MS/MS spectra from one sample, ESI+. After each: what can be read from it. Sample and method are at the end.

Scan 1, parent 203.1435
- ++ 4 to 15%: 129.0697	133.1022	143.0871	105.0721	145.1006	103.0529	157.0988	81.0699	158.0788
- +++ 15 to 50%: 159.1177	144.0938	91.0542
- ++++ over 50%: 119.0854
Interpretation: Ion formula C14H19O+; adduct and structure open. RT = 253 s.
Peaks:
159.1177 C12H15+
145.1006 C11H13+
143.0871 C11H11+
133.1022 C10H13+
129.0697 C10H9+
119.0854 C9H11+
103.0529 C8H7+
91.0542 C7H7+
81.0699 C6H9+

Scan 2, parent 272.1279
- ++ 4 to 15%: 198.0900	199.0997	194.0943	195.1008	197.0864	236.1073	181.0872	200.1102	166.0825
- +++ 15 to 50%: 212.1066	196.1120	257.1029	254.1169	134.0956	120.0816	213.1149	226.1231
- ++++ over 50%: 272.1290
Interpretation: Best formula C16H17NO3 as [M+H]+; not identified further. RT = 328 s.
Peaks:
272.1290 precursor
254.1169 C16H16NO2+
236.1073 C16H14NO+
226.1231 C15H16NO+
212.1066 C14H14NO+
198.0900 C13H12NO+
196.1120 C14H14N+
195.1008 C11H15O3+
181.0872 C10H13O3+
134.0956 C9H12N+
120.0816 C8H10N+

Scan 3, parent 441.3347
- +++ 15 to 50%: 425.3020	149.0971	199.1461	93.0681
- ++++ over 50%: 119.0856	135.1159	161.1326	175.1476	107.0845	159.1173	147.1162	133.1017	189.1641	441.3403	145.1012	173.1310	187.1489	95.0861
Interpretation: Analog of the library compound (CC(=CCCC(C)C1CCC2(C)C3=CCC4C(C)(C)C(=O)CCC4(C)C3CCC12C)C(=O)O); mass difference -14.0157, -CH2. That gives C29H44O3 ([M+H]+). The link is tentative. RT = 377 s.
Peaks:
441.3403 precursor
199.1461 C15H19+
189.1641 C14H21+
187.1489 C14H19+
175.1476 C13H19+
173.1310 C13H17+
161.1326 C12H17+
159.1173 C12H15+
149.0971 C10H13O+
147.1162 C11H15+
145.1012 C11H13+
135.1159 C10H15+
133.1017 C10H13+
119.0856 C9H11+
107.0845 C8H11+
95.0861 C7H11+
93.0681 C7H9+

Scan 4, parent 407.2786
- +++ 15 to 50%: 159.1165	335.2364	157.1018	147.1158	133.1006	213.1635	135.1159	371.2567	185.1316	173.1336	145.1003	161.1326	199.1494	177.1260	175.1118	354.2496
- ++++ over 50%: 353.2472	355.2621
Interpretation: Ion formula C24H39O5+; adduct and structure open. RT = 351 s.
Peaks:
371.2567 C24H35O3+
353.2472 C24H33O2+
335.2364 C24H31O+
213.1635 C16H21+
199.1494 C15H19+
185.1316 C14H17+
177.1260 C12H17O+
175.1118 C12H15O+
173.1336 C13H17+
161.1326 C12H17+
159.1165 C12H15+
157.1018 C12H13+
147.1158 C11H15+
145.1003 C11H13+
135.1159 C10H15+
133.1006 C10H13+

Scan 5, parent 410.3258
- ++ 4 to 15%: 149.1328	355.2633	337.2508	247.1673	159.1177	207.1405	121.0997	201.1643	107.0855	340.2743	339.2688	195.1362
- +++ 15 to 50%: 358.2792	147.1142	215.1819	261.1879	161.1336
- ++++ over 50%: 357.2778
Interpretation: Ion formula C24H44NO4+; adduct and structure open. RT = 412 s.
Chance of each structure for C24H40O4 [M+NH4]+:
Deoxycholic acid, CC(CCC(=O)O)C1CCC2C3CCC4CC(O)CCC4(C)C3CC(O)C12C: 0.07
ChenoDeoxyCholic acid, CC(CCC(=O)O)C1CCC2C3C(O)CC4CC(O)CCC4(C)C3CCC12C: 0.05
Hyodeoxycholic acid, CC(CCC(=O)O)C1CCC2C3CC(O)C4CC(O)CCC4(C)C3CCC12C: 0.04
other: 0.84
Peaks:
357.2778 C24H37O2+
339.2688 C24H35O+
215.1819 C16H23+
201.1643 C15H21+
195.1362 C12H19O2+
161.1336 C12H17+
159.1177 C12H15+
149.1328 C11H17+
121.0997 C9H13+
107.0855 C8H11+

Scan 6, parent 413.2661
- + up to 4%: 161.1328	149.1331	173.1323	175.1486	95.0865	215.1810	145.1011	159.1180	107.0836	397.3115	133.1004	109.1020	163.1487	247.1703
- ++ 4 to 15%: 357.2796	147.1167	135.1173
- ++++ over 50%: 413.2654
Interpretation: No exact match. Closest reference: a known compound, CC(CCC(=O)O)C1CCC2C3CCC4C(O)C(O)CCC4(C)C3CCC12C ([M+Na]+ 415.2819), shifted by -2.0157 (-H2). That gives C24H38O4 ([M+Na]+). Likely change: two fewer hydrogens (one more ring or double bond). The scaffold is a hypothesis. RT = 379 s.
Peaks:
413.2654 precursor
247.1703 C16H23O2+
215.1810 C16H23+
175.1486 C13H19+
173.1323 C13H17+
163.1487 C12H19+
161.1328 C12H17+
159.1180 C12H15+
149.1331 C11H17+
147.1167 C11H15+
145.1011 C11H13+
135.1173 C10H15+
109.1020 C8H13+
95.0865 C7H11+

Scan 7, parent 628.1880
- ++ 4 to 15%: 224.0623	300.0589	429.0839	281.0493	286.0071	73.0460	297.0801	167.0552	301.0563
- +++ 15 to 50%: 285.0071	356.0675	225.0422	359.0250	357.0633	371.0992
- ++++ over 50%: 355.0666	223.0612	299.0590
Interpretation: Formula only (level 4): ion C27H34NO16+; adduct uncertain. RT = 567 s.
Peaks:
429.0839 C14H21O15+
371.0992 C16H19O10+
359.0250 C13H11O12+
355.0666 C15H15O10+
301.0563 C12H13O9+
300.0589 C8H14NO11+
299.0590 C9H15O11+
297.0801 C10H17O10+
286.0071 C6H8NO12+
285.0071 C7H9O12+
281.0493 C9H13O10+
223.0612 C11H11O5+
167.0552 C5H11O6+

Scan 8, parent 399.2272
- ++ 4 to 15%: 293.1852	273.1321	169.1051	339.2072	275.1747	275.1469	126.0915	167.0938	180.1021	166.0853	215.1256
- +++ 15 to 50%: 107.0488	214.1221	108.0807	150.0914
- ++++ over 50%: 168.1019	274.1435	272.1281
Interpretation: Likely formula C23H30N2O4 ([M+H]+, ion C23H31N2O4+). RT = 332 s.
Peaks:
339.2072 C21H27N2O2+
293.1852 C16H25N2O3+
275.1747 C16H23N2O2+
274.1435 C16H20NO3+
272.1281 C16H18NO3+
214.1221 C14H16NO+
180.1021 C10H14NO2+
168.1019 C9H14NO2+
166.0853 C9H12NO2+
150.0914 C9H12NO+
126.0915 C7H12NO+
108.0807 C7H10N+
107.0488 C7H7O+

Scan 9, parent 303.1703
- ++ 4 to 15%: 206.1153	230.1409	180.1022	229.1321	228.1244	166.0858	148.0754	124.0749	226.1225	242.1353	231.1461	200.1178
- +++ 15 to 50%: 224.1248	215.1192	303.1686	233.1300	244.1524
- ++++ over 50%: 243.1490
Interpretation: Likely formula C17H22N2O3 ([M+H]+, ion C17H23N2O3+). RT = 335 s.
Chance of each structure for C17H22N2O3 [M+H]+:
CCC1=C(C)C(=O)NC1=Cc1[nH]c(C)c(CCC(=O)O)c1C: 0.15
CCC1=C(CC)C(=Cc2[nH]cc(CCC(=O)O)c2C)NC1=O: 0.05
CCC1=C(C)C(=O)NC1=Cc1cc(C)c(CCCC(=O)O)[nH]1: 0.03
other: 0.77
Peaks:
303.1686 precursor
243.1490 C15H19N2O+
233.1300 C13H17N2O2+
229.1321 C14H17N2O+
226.1225 C15H16NO+
215.1192 C13H15N2O+
206.1153 C12H16NO2+
180.1022 C10H14NO2+
166.0858 C9H12NO2+
148.0754 C9H10NO+
124.0749 C7H10NO+

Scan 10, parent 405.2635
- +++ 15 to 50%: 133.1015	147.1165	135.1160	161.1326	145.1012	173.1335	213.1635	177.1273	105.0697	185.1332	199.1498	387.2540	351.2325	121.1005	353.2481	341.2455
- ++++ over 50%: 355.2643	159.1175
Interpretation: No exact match. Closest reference: a known compound, CC(CCC(=O)O)C1CCC2C3C(O)CC4CC(=O)CCC4(C)C3CCC12C ([M+H]+ 391.2843), shifted by +13.9793 (+O -H2). Formula C24H36O5, [M+H]+. Likely change: CH2 oxidized to a carbonyl. The formula is firmer than the structure. RT = 347 s.
Peaks:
387.2540 C24H35O4+
351.2325 C24H31O2+
213.1635 C16H21+
199.1498 C15H19+
185.1332 C14H17+
177.1273 C12H17O+
173.1335 C13H17+
161.1326 C12H17+
159.1175 C12H15+
147.1165 C11H15+
145.1012 C11H13+
135.1160 C10H15+
133.1015 C10H13+
121.1005 C9H13+
105.0697 C8H9+

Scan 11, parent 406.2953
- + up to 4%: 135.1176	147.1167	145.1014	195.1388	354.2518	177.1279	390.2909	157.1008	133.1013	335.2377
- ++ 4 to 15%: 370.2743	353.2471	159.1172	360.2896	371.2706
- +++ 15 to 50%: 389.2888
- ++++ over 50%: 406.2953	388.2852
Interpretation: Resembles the [M+H]+ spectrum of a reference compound (COC(=O)CCC(C)C1CCC2C3CC(=O)C4CC(O)CCC4(C)C3CCC12C, m/z 405.2999); the precursor differs by +N -CH. That gives C24H39NO4 ([M+H]+). The link is tentative. RT = 293 s.
Peaks:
406.2953 precursor
388.2852 C24H38NO3+
370.2743 C24H36NO2+
177.1279 C12H17O+
159.1172 C12H15+
157.1008 C12H13+
147.1167 C11H15+
145.1014 C11H13+
135.1176 C10H15+
133.1013 C10H13+

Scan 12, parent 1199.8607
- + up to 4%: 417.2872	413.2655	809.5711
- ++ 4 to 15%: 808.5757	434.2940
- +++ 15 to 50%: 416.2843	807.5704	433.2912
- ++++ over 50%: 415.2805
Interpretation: Unknown. RT = 405 s

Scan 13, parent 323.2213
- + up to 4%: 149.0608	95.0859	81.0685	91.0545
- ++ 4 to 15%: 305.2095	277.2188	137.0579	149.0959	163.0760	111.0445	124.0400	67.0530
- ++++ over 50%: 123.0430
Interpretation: Likely formula C19H30O4 ([M+H]+, ion C19H31O4+). RT = 394 s.
Chance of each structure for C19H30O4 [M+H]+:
O=C(O)CCCCCCCCCCCCc1cc(O)cc(O)c1 (in silico): 0.17
other: 0.83
Peaks:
305.2095 C19H29O3+
277.2188 C18H29O2+
163.0760 C10H11O2+
149.0959 C10H13O+
137.0579 C8H9O2+
123.0430 C7H7O2+
111.0445 C6H7O2+
67.0530 C5H7+

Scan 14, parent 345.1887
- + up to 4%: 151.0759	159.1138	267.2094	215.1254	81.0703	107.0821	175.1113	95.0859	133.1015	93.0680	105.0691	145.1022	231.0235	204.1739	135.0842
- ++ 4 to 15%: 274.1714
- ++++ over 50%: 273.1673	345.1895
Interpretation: Likely formula C15H30O7 ([M+Na]+, ion C15H30NaO7+). RT = 280 s.
Chance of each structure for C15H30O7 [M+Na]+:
CC(O)COC(C)COC(C)COC(C)COCCC(=O)O: 0.22
CC(O)COC(C)COC(C)COC(C)COC(C)C(=O)O (in silico): 0.12
CCCCOCCOCCOCCOCCOCCC(=O)O: 0.07
other: 0.59

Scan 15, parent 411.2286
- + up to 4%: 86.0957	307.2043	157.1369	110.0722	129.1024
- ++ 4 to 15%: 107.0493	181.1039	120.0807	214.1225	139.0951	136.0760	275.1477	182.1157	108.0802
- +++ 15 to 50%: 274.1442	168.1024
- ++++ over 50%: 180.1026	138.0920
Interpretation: No confident match or formula. RT = 256 s

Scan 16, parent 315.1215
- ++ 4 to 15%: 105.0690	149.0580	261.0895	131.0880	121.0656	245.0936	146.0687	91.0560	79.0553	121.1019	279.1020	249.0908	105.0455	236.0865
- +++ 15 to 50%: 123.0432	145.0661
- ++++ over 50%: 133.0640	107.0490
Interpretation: Likely formula C18H18O5 ([M+H]+, ion C18H19O5+). RT = 282 s.
Chance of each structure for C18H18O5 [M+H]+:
5-Hydroxyenterolactone, O=C1OCC(Cc2cccc(O)c2)C1Cc1cc(O)cc(O)c1: 0.21
4'-Hydroxyenterolactone, O=C1OCC(Cc2ccc(O)c(O)c2)C1Cc1cccc(O)c1: 0.10
4-Hydroxyenterolactone, O=C1OCC(Cc2cccc(O)c2)C1Cc1ccc(O)c(O)c1: 0.08
2-Hydroxyenterolactone, O=C1OCC(Cc2cccc(O)c2)C1Cc1cccc(O)c1O: 0.04
6-Hydroxyenterolactone, O=C1OCC(Cc2cccc(O)c2)C1Cc1cc(O)ccc1O: 0.04
other: 0.53
Peaks:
279.1020 C18H15O3+
261.0895 C18H13O2+
249.0908 C17H13O2+
149.0580 C9H9O2+
145.0661 C10H9O+
133.0640 C9H9O+
123.0432 C7H7O2+
121.1019 C9H13+
121.0656 C8H9O+
107.0490 C7H7O+
105.0690 C8H9+
91.0560 C7H7+
79.0553 C6H7+

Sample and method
Species: Rattus norvegicus
MS platform: impact
Preparation in this study: Cecal contents weighed and extracted with added solvent in deep-well plate; C18 reversed-phase UHPLC, Bruker maXis Impact, positive mode LC-MS/MS.
Sample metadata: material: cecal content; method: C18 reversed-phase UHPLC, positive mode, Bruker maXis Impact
